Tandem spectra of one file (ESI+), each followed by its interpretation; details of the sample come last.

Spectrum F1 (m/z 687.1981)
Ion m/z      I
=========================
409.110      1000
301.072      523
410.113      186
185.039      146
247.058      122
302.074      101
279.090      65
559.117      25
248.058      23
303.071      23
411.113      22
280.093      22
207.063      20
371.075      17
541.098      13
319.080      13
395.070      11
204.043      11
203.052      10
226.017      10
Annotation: No annotation. tR 3.1 min.

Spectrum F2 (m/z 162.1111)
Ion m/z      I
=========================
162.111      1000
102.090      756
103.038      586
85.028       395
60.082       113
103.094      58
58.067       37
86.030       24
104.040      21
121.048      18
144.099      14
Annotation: The ion is C7H16NO3+. (p = 1.00). tR 0.2 min.
Peak assignments: 60.082 C3H10N+ (loss of C4H6O3) | 85.028 C4H5O2+ (loss of C3H11NO) | 102.090 C5H12NO+ (loss of C2H4O2) | 103.038 C4H7O3+ (loss of C3H9N) | 162.111 C7H16NO3+ (precursor)

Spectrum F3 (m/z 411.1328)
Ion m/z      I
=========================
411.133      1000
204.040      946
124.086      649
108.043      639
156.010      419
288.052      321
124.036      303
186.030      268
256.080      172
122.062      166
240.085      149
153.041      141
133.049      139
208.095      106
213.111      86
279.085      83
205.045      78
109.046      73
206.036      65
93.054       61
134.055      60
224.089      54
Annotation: C17H23N4O6S+; most likely C17H22N4O6S as [M+H]+. No structure assigned. (p = 0.90). tR 1.7 min.
Possible structures for C17H22N4O6S [M+H]+ (probability): Cc1cc(C)nc(NS(=O)(=O)c2ccc(NC3OCC(O)C(O)C3O)cc2)n1 (in silico) (0.16) | Cc1cc(C)nc(NS(=O)(=O)c2ccc(NC3OC(CO)C(O)C3O)cc2)n1 (in silico) (0.04) | none of these (0.80)
Peak assignments: 93.054 C3H9O3+ | 108.043 C6H6NO+ | 122.062 C4H12NOS+ | 124.086 C6H10N3+ | 134.055 C3H8N3O3+ | 156.010 C6H6NO2S+ | 206.036 C9H8N3OS+ | 208.095 C11H14NO3+ | 224.089 C11H14NO4+ (loss of C6H9N3O2S) | 288.052 C11H14NO6S+ (loss of C6H9N3) | 411.133 C17H23N4O6S+ (precursor)

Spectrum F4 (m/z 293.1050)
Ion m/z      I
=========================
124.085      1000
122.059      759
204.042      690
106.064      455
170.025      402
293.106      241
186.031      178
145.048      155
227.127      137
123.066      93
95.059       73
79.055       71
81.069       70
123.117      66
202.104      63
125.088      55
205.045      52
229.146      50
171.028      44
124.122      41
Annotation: C13H17N4O2S+; most likely C13H16N4O2S as [M+H]+. No structure assigned. Likely class: Benzene and substituted derivatives. (p = 1.00). tR 3.7 min.
Possible structures for C13H16N4O2S [M+H]+ (probability): CNc1ccc(S(=O)(=O)Nc2nc(C)cc(C)n2)cc1 (0.43) | none of these (0.57)
Peak assignments: 79.055 C6H7+ | 81.069 C6H9+ | 95.059 C5H7N2+ (loss of C8H10N2O2S) | 106.064 C7H8N+ (loss of C6H9N3O2S) | 122.059 C7H8NO+ (loss of C6H9N3OS) | 123.066 C5H7N4+ (loss of C8H10O2S) | 123.117 C9H15+ (loss of C4H2N4O2S) | 124.085 C6H10N3+ (loss of C7H7NO2S) | 145.048 C7H5N4+ (loss of C6H12O2S) | 170.025 C7H8NO2S+ (loss of C6H9N3) | 186.031 C6H8N3O2S+ (loss of C7H9N) | 227.127 C13H15N4+ (loss of H2O2S) | 293.106 C13H17N4O2S+ (precursor)

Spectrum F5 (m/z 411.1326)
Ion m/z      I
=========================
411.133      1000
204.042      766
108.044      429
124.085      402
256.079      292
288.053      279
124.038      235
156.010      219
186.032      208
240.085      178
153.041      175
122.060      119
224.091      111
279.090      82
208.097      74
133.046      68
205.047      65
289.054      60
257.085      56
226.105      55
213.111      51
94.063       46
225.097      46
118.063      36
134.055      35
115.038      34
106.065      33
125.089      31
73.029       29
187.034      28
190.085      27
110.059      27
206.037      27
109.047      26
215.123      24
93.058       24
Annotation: C17H23N4O6S+; most likely C17H22N4O6S as [M+H]+. No structure assigned. (p = 0.90). tR 2.1 min.
Possible structures for C17H22N4O6S [M+H]+ (probability): Cc1cc(C)nc(NS(=O)(=O)c2ccc(NC3OCC(O)C(O)C3O)cc2)n1 (in silico) (0.16) | Cc1cc(C)nc(NS(=O)(=O)c2ccc(NC3OC(CO)C(O)C3O)cc2)n1 (in silico) (0.04) | none of these (0.80)
Peak assignments: 94.063 C6H8N+ | 106.065 C7H8N+ | 108.044 C6H6NO+ | 115.038 C5H7O3+ | 118.063 C8H8N+ | 124.038 C6H6NO2+ | 124.085 C6H10N3+ | 134.055 C3H8N3O3+ | 156.010 C6H6NO2S+ | 226.105 C11H16NO4+ (loss of C6H7N3O2S) | 240.085 C11H14NO5+ (loss of C6H9N3OS) | 256.079 C11H14NO6+ (loss of C6H9N3S) | 279.090 C12H15N4O2S+ (loss of C5H8O4) | 289.054 C12H9N4O5+ (loss of C5H14OS) | 411.133 C17H23N4O6S+ (precursor)

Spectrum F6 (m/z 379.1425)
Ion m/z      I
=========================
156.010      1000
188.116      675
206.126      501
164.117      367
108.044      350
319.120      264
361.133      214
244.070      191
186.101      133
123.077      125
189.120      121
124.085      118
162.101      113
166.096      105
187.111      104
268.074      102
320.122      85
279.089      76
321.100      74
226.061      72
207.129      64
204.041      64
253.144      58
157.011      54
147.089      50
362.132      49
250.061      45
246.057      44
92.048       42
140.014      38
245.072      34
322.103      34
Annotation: C17H23N4O4S+; most likely C17H22N4O4S as [M+H]+. No structure assigned. Likely class: Benzene and substituted derivatives. (p = 0.96). tR 3.7 min.
Peak assignments: 92.048 C6H6N+ | 108.044 C6H6NO+ | 124.085 C6H10N3+ | 147.089 C9H11N2+ | 156.010 C6H6NO2S+ | 162.101 C9H12N3+ | 164.117 C9H14N3+ | 166.096 C8H12N3O+ | 186.101 C11H12N3+ (loss of C6H11NO4S) | 187.111 C13H15O+ (loss of C4H8N4O3S) | 188.116 C11H14N3+ (loss of C6H9NO4S) | 206.126 C11H16N3O+ (loss of C6H7NO3S) | 246.057 C13H12NO2S+ (loss of C4H11N3O2) | 279.089 C12H15N4O2S+ (loss of C5H8O2) | 319.120 C15H19N4O2S+ (loss of C2H4O2) | 321.100 C14H17N4O3S+ (loss of C3H6O) | 361.133 C17H21N4O3S+ (loss of H2O)

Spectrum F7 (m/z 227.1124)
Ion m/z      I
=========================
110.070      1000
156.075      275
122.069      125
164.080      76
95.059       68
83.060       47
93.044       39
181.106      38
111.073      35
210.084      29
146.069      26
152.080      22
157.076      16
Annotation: C9H14N4O3, seen as [M+H]+. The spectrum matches Carnosine, NCCC(O)=NC(Cc1cnc[nH]1)C(=O)O (MSI level 2). Regioisomers cannot be ruled out by MS2. Class: Organic acids and derivatives / Peptidomimetics. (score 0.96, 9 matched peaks). tR 0.2 min.
Peak assignments: 83.060 C4H7N2+ from *Cc1cnc[nH]1 | 93.044 C5H5N2+ (loss of C4H10N2O3) | 95.059 C5H7N2+ (loss of C4H8N2O3) | 110.070 C5H8N3+ histidine immonium | 122.069 C6H8N3+ (loss of C3H7NO3) | 152.080 C7H10N3O+ (loss of C2H5NO2) | 156.075 C6H10N3O2+ (loss of C3H5NO) | 164.080 C8H10N3O+ (loss of CH5NO2) | 181.106 C8H13N4O+ (loss of CH2O2) | 210.084 C9H12N3O3+ (loss of NH3)

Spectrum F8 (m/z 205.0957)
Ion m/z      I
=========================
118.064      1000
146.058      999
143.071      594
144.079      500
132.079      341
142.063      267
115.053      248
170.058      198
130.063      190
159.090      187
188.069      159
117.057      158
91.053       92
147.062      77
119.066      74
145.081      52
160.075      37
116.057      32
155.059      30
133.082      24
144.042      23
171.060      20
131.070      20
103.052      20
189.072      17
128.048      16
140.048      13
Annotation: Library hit: Tryptophan; C11H12N2O2; [M+H]+; NC(Cc1c[nH]c2ccccc12)C(=O)O. Stereochemistry is not determined. Compound class: Organoheterocyclic compounds > Indoles and derivatives. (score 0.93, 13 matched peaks). tR 0.9 min.
Peak assignments: 91.053 C7H7+ (loss of C4H6N2O2) | 115.053 C9H7+ (loss of C2H6N2O2) | 118.064 C8H8N+ from *c1c[nH]c2ccccc12 | 130.063 C9H8N+ indolylmethyl (quinolinium) | 132.079 C9H10N+ from *Cc1c[nH]c2ccccc12 | 142.063 C10H8N+ (loss of CH5NO2) | 144.079 C10H10N+ (loss of CH3NO2) | 146.058 C9H8NO+ (loss of C2H5NO) | 159.090 C10H11N2+ tryptophan immonium | 170.058 C11H8NO+ (loss of H2O + NH3) | 188.069 C11H10NO2+ (loss of NH3)

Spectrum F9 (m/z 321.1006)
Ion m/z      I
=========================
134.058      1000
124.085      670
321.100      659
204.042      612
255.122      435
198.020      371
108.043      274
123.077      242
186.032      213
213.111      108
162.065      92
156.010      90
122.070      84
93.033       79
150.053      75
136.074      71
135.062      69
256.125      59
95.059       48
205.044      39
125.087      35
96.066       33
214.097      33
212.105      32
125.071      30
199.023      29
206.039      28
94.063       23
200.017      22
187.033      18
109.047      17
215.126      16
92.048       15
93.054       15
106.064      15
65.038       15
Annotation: Level 2: N4-Acetylsulfamethazine | C14H16N4O3S | [M+H]+ | CC(=O)Nc1ccc(S(=O)(=O)Nc2nc(C)cc(C)n2)cc1 No standard was run, so an isomer is possible. Compound class: Benzenoids > Benzene and substituted derivatives. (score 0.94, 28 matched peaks). tR 3.4 min.
Peak assignments: 122.070 C6H8N3+ from *Nc1nc(C)cc(C)n1 | 124.085 C6H10N3+ from *Nc1nc(C)cc(C)n1 | 125.071 C6H9N2O+ (loss of C8H8N2O2S) | 134.058 C8H8NO+ from *c1ccc(NC(C)=O)cc1 | 136.074 C8H10NO+ from *c1ccc(NC(C)=O)cc1 | 150.053 C8H8NO2+ (loss of C6H9N3OS) | 156.010 C6H6NO2S+ (loss of C8H11N3O) | 162.065 C8H8N3O+ (loss of C6H9NO2S) | 186.032 C6H8N3O2S+ from *S(=O)(=O)Nc1nc(C)cc(C)n1 | 198.020 C8H8NO3S+ from *S(=O)(=O)c1ccc(NC(C)=O)cc1 | 200.017 C11H6NOS+ (loss of C3H11N3O2) | 204.042 C6H10N3O3S+ (loss of C8H7N) | 213.111 C12H13N4+ (loss of C2H4O3S) | 215.126 C12H15N4+ (loss of C2H2O3S) | 255.122 C14H15N4O+ (loss of H2O2S) | 321.100 C14H17N4O3S+ (precursor)

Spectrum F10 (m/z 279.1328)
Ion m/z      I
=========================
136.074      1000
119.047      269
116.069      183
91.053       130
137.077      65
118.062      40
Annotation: [M+H]+ of C14H18N2O4: tyrosyl-proline, NC(Cc1ccc(O)cc1)C(=O)N1CCCC1C(=O)O, or an isomer much like it. Likely class: Carboxylic acids and derivatives. (p = 0.95). tR 0.7 min.
Possible structures for C14H18N2O4 [M+H]+ (probability): tyrosyl-proline, NC(Cc1ccc(O)cc1)C(=O)N1CCCC1C(=O)O (0.95) | none of these (0.05)
Peak assignments: 91.053 C7H7+ (loss of C7H12N2O4) | 116.069 C5H10NO2+ (loss of C9H9NO2) | 118.062 C8H8N+ (loss of C6H11NO4) | 119.047 C8H7O+ (loss of C6H12N2O3) | 136.074 C8H10NO+ (loss of C6H9NO3)

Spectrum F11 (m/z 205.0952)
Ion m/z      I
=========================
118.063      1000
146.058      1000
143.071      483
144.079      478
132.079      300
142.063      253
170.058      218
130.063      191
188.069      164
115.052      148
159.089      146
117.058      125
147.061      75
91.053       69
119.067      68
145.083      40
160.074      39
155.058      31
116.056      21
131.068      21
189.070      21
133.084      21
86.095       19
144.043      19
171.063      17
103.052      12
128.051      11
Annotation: [M+H]+ of Tryptophan (C11H12N2O2); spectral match. NC(Cc1c[nH]c2ccccc12)C(=O)O Regioisomers cannot be ruled out by MS2. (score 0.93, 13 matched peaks). tR 0.9 min.
Peak assignments: 91.053 C7H7+ (loss of C4H6N2O2) | 115.052 C9H7+ (loss of C2H6N2O2) | 118.063 C8H8N+ from *c1c[nH]c2ccccc12 | 130.063 C9H8N+ indolylmethyl (quinolinium) | 132.079 C9H10N+ from *Cc1c[nH]c2ccccc12 | 142.063 C10H8N+ (loss of CH5NO2) | 144.079 C10H10N+ (loss of CH3NO2) | 146.058 C9H8NO+ (loss of C2H5NO) | 159.089 C10H11N2+ tryptophan immonium | 170.058 C11H8NO+ (loss of H2O + NH3) | 188.069 C11H10NO2+ (loss of NH3)

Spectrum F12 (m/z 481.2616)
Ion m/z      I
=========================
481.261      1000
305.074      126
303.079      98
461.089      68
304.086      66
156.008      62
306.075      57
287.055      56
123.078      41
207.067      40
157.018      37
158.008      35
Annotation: Unknown. tR 3.6 min.

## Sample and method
MS platform: maXis
Run details: run type: blank; method: C18 reverse phase UHPLC, maXis Impact HD, ESI positive, LC-MS/MS
Data set: GFOP - Food - Italy - Italy plate1
Tags: food, Italy
